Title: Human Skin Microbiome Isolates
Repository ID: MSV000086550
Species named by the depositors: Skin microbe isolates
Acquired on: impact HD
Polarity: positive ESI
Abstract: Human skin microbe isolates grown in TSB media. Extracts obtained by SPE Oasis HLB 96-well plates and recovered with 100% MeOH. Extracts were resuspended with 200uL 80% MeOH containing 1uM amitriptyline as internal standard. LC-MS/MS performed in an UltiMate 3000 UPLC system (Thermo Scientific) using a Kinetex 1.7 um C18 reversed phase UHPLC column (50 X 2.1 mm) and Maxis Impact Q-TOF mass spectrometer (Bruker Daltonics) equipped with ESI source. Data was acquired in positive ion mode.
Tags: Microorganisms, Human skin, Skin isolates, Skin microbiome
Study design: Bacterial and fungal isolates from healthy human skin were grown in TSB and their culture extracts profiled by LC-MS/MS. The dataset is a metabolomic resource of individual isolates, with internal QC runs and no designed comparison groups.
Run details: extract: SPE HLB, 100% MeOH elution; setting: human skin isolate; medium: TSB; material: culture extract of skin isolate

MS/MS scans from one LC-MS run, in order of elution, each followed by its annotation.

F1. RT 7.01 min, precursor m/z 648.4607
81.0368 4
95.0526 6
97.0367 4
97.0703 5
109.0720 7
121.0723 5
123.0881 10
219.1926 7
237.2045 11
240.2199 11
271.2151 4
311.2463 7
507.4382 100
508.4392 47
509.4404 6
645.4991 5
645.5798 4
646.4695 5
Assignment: Fragments are those of a phosphatidylethanolamine. Mass fits PE 29:1, C34H66NO8P, as [M+H]+.

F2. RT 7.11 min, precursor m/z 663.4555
283.2506 5
311.2810 3
383.1318 9
439.1997 32
440.2019 11
495.2631 100
496.2654 37
497.2682 4
551.3279 59 C34H48O4P+
552.3309 21
553.3301 3
607.3906 25 C38H56O4P+
608.3902 11
609.3963 4
663.4529 8 precursor
Assignment: [M+H]+ of Tris(2,4-di-tert-butylphenyl)phosphate (C42H63O4P); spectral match. CC(C)(C)c1ccc(OP(=O)(Oc2ccc(C(C)(C)C)cc2C(C)(C)C)Oc2ccc(C(C)(C)C)cc2C(C)(C)C)c(C(C)(C)C)c1

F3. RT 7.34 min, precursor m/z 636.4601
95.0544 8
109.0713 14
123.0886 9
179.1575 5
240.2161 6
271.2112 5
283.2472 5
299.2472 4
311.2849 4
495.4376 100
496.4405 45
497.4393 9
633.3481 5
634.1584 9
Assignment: [M+H]+ of PE 28:0, C33H66NO8P (rule-based lipid annotation).
